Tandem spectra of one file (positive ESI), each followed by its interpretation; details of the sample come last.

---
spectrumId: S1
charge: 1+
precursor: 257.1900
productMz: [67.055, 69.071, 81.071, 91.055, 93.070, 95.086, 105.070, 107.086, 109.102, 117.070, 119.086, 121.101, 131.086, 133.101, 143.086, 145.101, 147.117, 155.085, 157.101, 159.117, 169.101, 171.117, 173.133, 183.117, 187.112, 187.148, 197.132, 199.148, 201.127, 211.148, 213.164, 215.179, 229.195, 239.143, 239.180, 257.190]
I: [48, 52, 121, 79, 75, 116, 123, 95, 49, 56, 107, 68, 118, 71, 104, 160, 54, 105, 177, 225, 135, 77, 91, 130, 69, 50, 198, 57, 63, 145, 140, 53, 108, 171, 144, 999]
Composition C18H25O+; not identified further. Energy setting: 27.5.
Peak assignments: 67.055 C5H7+; 69.071 C5H9+; 81.071 C6H9+; 91.055 C7H7+; 93.070 C7H9+; 95.086 C7H11+; 105.070 C8H9+; 107.086 C8H11+; 109.102 C8H13+; 117.070 C9H9+; 119.086 C9H11+; 121.101 C9H13+; 131.086 C10H11+; 133.101 C10H13+; 143.086 C11H11+; 145.101 C11H13+; 147.117 C11H15+; 155.085 C12H11+; 157.101 C12H13+; 159.117 C12H15+; 169.101 C13H13+; 171.117 C13H15+; 173.133 C13H17+; 183.117 C14H15+; 187.112 C13H15O+; 187.148 C14H19+; 197.132 C15H17+; 199.148 C15H19+; 201.127 C14H17O+; 211.148 C16H19+; 213.164 C16H21+; 215.179 C16H23+; 229.195 C17H25+; 239.180 C18H23+; 257.190 precursor

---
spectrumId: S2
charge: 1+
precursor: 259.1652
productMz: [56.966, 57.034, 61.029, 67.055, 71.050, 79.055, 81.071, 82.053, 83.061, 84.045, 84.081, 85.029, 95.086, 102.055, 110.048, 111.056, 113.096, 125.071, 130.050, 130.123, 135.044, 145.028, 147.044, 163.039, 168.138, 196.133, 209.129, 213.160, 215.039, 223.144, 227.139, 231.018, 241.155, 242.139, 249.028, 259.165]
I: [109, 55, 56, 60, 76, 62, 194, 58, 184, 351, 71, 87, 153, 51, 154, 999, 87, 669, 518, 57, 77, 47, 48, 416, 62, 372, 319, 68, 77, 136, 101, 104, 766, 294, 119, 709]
Likely formula C12H22N2O4 ([M+H]+, ion C12H23N2O4+). Energy setting: 27.5.
Peak assignments: 57.034 C3H5O+; 61.029 C2H5O2+; 67.055 C5H7+; 71.050 C4H7O+; 79.055 C6H7+; 81.071 C6H9+; 83.061 C4H7N2+; 84.045 C4H6NO+; 84.081 C5H10N+; 85.029 C4H5O2+; 95.086 C7H11+; 102.055 C4H8NO2+; 110.048 C5H6N2O+•; 111.056 C5H7N2O+; 113.096 C7H13O+; 125.071 C6H9N2O+; 130.050 C5H8NO3+; 130.123 C7H16NO+; 135.044 C8H7O2+; 168.138 C10H18NO+; 196.133 C11H18NO2+; 209.129 C11H17N2O2+; 213.160 C11H21N2O2+; 223.144 C12H19N2O2+; 227.139 C11H19N2O3+; 241.155 C12H21N2O3+; 242.139 C12H20NO4+; 259.165 precursor

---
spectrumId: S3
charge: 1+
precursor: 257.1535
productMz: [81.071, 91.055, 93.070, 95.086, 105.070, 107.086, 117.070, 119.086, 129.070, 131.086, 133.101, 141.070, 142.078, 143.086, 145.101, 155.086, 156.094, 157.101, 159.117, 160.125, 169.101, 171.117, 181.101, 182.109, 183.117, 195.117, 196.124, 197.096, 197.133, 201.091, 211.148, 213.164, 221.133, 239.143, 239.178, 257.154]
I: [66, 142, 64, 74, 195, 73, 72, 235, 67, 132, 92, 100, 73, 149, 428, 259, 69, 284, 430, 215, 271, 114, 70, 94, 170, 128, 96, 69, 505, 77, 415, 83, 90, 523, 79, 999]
Composition C17H21O2+; not identified further. Energy setting: 27.5.
Peak assignments: 81.071 C6H9+; 91.055 C7H7+; 93.070 C7H9+; 95.086 C7H11+; 105.070 C8H9+; 107.086 C8H11+; 117.070 C9H9+; 119.086 C9H11+; 129.070 C10H9+; 131.086 C10H11+; 133.101 C10H13+; 141.070 C11H9+; 142.078 C11H10+•; 143.086 C11H11+; 145.101 C11H13+; 155.086 C12H11+; 156.094 C12H12+•; 157.101 C12H13+; 159.117 C12H15+; 160.125 C12H16+•; 169.101 C13H13+; 171.117 C13H15+; 181.101 C14H13+; 182.109 C14H14+•; 183.117 C14H15+; 195.117 C15H15+; 196.124 C15H16+•; 197.096 C14H13O+; 197.133 C15H17+; 201.091 C13H13O2+; 211.148 C16H19+; 213.164 C16H21+; 221.133 C17H17+; 239.143 C17H19O+; 257.154 precursor

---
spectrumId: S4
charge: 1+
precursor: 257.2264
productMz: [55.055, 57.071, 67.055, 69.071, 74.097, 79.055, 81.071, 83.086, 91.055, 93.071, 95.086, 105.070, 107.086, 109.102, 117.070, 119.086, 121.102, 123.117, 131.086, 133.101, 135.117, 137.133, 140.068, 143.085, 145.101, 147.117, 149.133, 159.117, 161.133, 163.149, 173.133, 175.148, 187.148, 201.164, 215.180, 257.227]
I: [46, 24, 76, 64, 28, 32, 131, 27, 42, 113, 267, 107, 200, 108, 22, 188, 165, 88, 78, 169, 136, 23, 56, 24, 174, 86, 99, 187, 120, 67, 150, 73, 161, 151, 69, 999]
Composition C19H29+; not identified further. Energy setting: 27.5.
Peak assignments: 55.055 C4H7+; 57.071 C4H9+; 67.055 C5H7+; 69.071 C5H9+; 79.055 C6H7+; 81.071 C6H9+; 83.086 C6H11+; 91.055 C7H7+; 93.071 C7H9+; 95.086 C7H11+; 105.070 C8H9+; 107.086 C8H11+; 109.102 C8H13+; 117.070 C9H9+; 119.086 C9H11+; 121.102 C9H13+; 123.117 C9H15+; 131.086 C10H11+; 133.101 C10H13+; 135.117 C10H15+; 137.133 C10H17+; 143.085 C11H11+; 145.101 C11H13+; 147.117 C11H15+; 149.133 C11H17+; 159.117 C12H15+; 161.133 C12H17+; 163.149 C12H19+; 173.133 C13H17+; 175.148 C13H19+; 187.148 C14H19+; 201.164 C15H21+; 215.180 C16H23+; 257.227 precursor

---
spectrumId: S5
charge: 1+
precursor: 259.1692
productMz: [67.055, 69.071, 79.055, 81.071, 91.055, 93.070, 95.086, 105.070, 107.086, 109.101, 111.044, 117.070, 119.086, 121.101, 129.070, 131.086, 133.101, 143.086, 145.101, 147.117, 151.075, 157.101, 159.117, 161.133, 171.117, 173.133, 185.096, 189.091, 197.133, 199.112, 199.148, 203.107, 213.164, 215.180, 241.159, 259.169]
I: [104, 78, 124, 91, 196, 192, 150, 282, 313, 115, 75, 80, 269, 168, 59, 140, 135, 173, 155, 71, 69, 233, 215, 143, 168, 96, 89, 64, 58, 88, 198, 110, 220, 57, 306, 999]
Composition C17H23O2+; not identified further. Energy setting: 27.5.
Peak assignments: 67.055 C5H7+; 69.071 C5H9+; 79.055 C6H7+; 81.071 C6H9+; 91.055 C7H7+; 93.070 C7H9+; 95.086 C7H11+; 105.070 C8H9+; 107.086 C8H11+; 109.101 C8H13+; 111.044 C6H7O2+; 117.070 C9H9+; 119.086 C9H11+; 121.101 C9H13+; 129.070 C10H9+; 131.086 C10H11+; 133.101 C10H13+; 143.086 C11H11+; 145.101 C11H13+; 147.117 C11H15+; 151.075 C9H11O2+; 157.101 C12H13+; 159.117 C12H15+; 161.133 C12H17+; 171.117 C13H15+; 173.133 C13H17+; 185.096 C13H13O+; 189.091 C12H13O2+; 197.133 C15H17+; 199.112 C14H15O+; 199.148 C15H19+; 203.107 C13H15O2+; 213.164 C16H21+; 215.180 C16H23+; 241.159 C17H21O+; 259.169 precursor

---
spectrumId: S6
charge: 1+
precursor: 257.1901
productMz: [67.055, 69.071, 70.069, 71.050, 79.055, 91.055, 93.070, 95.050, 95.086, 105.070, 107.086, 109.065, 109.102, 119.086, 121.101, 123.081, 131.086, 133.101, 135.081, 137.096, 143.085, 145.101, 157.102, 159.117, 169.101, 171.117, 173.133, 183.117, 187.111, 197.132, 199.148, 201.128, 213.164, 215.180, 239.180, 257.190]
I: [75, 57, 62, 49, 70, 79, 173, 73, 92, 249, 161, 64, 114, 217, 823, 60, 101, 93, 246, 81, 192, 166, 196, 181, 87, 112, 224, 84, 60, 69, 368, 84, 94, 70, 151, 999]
Composition C18H25O+; not identified further. Energy setting: 27.5.
Peak assignments: 67.055 C5H7+; 69.071 C5H9+; 71.050 C4H7O+; 79.055 C6H7+; 91.055 C7H7+; 93.070 C7H9+; 95.050 C6H7O+; 95.086 C7H11+; 105.070 C8H9+; 107.086 C8H11+; 109.065 C7H9O+; 109.102 C8H13+; 119.086 C9H11+; 121.101 C9H13+; 123.081 C8H11O+; 131.086 C10H11+; 133.101 C10H13+; 135.081 C9H11O+; 137.096 C9H13O+; 143.085 C11H11+; 145.101 C11H13+; 157.102 C12H13+; 159.117 C12H15+; 169.101 C13H13+; 171.117 C13H15+; 173.133 C13H17+; 183.117 C14H15+; 187.111 C13H15O+; 197.132 C15H17+; 199.148 C15H19+; 201.128 C14H17O+; 213.164 C16H21+; 215.180 C16H23+; 239.180 C18H23+; 257.190 precursor

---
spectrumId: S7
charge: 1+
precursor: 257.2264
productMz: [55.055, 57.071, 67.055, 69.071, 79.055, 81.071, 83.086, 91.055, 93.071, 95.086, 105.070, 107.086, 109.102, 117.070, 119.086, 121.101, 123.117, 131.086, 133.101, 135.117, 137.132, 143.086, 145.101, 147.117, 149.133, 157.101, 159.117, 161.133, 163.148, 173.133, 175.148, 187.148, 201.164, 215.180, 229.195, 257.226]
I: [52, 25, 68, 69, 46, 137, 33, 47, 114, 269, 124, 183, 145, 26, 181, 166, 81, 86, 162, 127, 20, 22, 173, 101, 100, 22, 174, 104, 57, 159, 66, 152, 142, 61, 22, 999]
Composition C19H29+; not identified further. Energy setting: 27.5.
Peak assignments: 55.055 C4H7+; 57.071 C4H9+; 67.055 C5H7+; 69.071 C5H9+; 79.055 C6H7+; 81.071 C6H9+; 83.086 C6H11+; 91.055 C7H7+; 93.071 C7H9+; 95.086 C7H11+; 105.070 C8H9+; 107.086 C8H11+; 109.102 C8H13+; 117.070 C9H9+; 119.086 C9H11+; 121.101 C9H13+; 123.117 C9H15+; 131.086 C10H11+; 133.101 C10H13+; 135.117 C10H15+; 137.132 C10H17+; 143.086 C11H11+; 145.101 C11H13+; 147.117 C11H15+; 149.133 C11H17+; 157.101 C12H13+; 159.117 C12H15+; 161.133 C12H17+; 163.148 C12H19+; 173.133 C13H17+; 175.148 C13H19+; 187.148 C14H19+; 201.164 C15H21+; 215.180 C16H23+; 229.195 C17H25+; 257.226 precursor

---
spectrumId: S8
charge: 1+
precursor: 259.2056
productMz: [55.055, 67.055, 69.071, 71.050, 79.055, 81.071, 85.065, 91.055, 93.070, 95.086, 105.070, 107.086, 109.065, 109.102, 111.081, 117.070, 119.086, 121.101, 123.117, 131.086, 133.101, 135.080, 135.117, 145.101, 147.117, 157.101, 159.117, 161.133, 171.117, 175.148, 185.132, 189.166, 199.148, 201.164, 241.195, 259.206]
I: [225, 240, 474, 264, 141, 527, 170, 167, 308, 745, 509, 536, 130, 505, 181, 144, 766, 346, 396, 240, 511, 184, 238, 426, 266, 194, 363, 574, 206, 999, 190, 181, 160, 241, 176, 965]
Composition C18H27O+; not identified further. Class: Prenol lipids. Energy setting: 27.5.
Peak assignments: 55.055 C4H7+; 67.055 C5H7+; 69.071 C5H9+; 71.050 C4H7O+; 79.055 C6H7+; 81.071 C6H9+; 85.065 C5H9O+; 91.055 C7H7+; 93.070 C7H9+; 95.086 C7H11+; 105.070 C8H9+; 107.086 C8H11+; 109.065 C7H9O+; 109.102 C8H13+; 111.081 C7H11O+; 117.070 C9H9+; 119.086 C9H11+; 121.101 C9H13+; 123.117 C9H15+; 131.086 C10H11+; 133.101 C10H13+; 135.080 C9H11O+; 135.117 C10H15+; 145.101 C11H13+; 147.117 C11H15+; 157.101 C12H13+; 159.117 C12H15+; 161.133 C12H17+; 171.117 C13H15+; 175.148 C13H19+; 185.132 C14H17+; 199.148 C15H19+; 201.164 C15H21+; 241.195 C18H25+; 259.206 precursor

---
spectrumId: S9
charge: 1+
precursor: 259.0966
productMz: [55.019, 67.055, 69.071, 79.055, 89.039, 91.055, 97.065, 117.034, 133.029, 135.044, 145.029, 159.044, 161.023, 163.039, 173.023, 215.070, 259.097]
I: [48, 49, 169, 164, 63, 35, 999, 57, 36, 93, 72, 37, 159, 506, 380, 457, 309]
Composition C15H15O4+; not identified further. Energy setting: 27.5.
Peak assignments: 55.019 C3H3O+; 67.055 C5H7+; 69.071 C5H9+; 79.055 C6H7+; 89.039 C7H5+; 97.065 C6H9O+; 117.034 C8H5O+; 135.044 C8H7O2+; 145.029 C9H5O2+; 161.023 C9H5O3+; 163.039 C9H7O3+; 215.070 C13H11O3+; 259.097 precursor

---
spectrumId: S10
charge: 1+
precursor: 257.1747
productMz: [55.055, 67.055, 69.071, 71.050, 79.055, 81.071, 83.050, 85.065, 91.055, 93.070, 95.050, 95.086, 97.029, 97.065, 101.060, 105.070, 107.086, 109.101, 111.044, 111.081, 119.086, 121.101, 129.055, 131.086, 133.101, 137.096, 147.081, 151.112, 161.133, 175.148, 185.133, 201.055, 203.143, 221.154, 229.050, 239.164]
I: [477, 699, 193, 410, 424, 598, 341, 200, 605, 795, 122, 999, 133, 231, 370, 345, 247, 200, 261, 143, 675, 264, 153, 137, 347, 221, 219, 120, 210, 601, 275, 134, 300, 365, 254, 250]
Composition C14H25O4+; not identified further. Energy setting: 27.5.
Peak assignments: 55.055 C4H7+; 67.055 C5H7+; 69.071 C5H9+; 71.050 C4H7O+; 79.055 C6H7+; 81.071 C6H9+; 83.050 C5H7O+; 85.065 C5H9O+; 91.055 C7H7+; 93.070 C7H9+; 95.050 C6H7O+; 95.086 C7H11+; 97.029 C5H5O2+; 97.065 C6H9O+; 101.060 C5H9O2+; 105.070 C8H9+; 107.086 C8H11+; 109.101 C8H13+; 111.044 C6H7O2+; 111.081 C7H11O+; 119.086 C9H11+; 121.101 C9H13+; 129.055 C6H9O3+; 131.086 C10H11+; 133.101 C10H13+; 137.096 C9H13O+; 151.112 C10H15O+; 161.133 C12H17+; 175.148 C13H19+; 185.133 C14H17+; 203.143 C14H19O+; 221.154 C14H21O2+; 239.164 C14H23O3+

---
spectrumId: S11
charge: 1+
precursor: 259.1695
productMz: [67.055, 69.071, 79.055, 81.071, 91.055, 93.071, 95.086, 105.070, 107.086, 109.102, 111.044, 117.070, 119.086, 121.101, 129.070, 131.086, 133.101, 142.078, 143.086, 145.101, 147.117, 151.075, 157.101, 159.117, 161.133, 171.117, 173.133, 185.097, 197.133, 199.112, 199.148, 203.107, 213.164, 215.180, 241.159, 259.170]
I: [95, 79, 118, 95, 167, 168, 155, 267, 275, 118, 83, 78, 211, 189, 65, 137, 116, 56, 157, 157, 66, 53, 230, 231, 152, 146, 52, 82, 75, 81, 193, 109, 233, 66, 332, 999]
Composition C17H23O2+; not identified further. Energy setting: 27.5.
Peak assignments: 67.055 C5H7+; 69.071 C5H9+; 79.055 C6H7+; 81.071 C6H9+; 91.055 C7H7+; 93.071 C7H9+; 95.086 C7H11+; 105.070 C8H9+; 107.086 C8H11+; 109.102 C8H13+; 111.044 C6H7O2+; 117.070 C9H9+; 119.086 C9H11+; 121.101 C9H13+; 129.070 C10H9+; 131.086 C10H11+; 133.101 C10H13+; 142.078 C11H10+•; 143.086 C11H11+; 145.101 C11H13+; 147.117 C11H15+; 151.075 C9H11O2+; 157.101 C12H13+; 159.117 C12H15+; 161.133 C12H17+; 171.117 C13H15+; 173.133 C13H17+; 185.097 C13H13O+; 197.133 C15H17+; 199.112 C14H15O+; 199.148 C15H19+; 203.107 C13H15O2+; 213.164 C16H21+; 215.180 C16H23+; 241.159 C17H21O+; 259.170 precursor

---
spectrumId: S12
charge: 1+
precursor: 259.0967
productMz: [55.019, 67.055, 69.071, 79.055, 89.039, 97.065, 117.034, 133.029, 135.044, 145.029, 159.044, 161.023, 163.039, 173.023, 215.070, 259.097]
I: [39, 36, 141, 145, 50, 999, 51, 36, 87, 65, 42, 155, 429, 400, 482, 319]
Composition C15H15O4+; not identified further. Energy setting: 27.5.
Peak assignments: 69.071 C5H9+; 79.055 C6H7+; 89.039 C7H5+; 97.065 C6H9O+; 117.034 C8H5O+; 135.044 C8H7O2+; 145.029 C9H5O2+; 159.044 C10H7O2+; 161.023 C9H5O3+; 163.039 C9H7O3+; 215.070 C13H11O3+; 259.097 precursor

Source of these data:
Organism listed for the study: Solidago canadensis
MS platform: Q Exactive
Title: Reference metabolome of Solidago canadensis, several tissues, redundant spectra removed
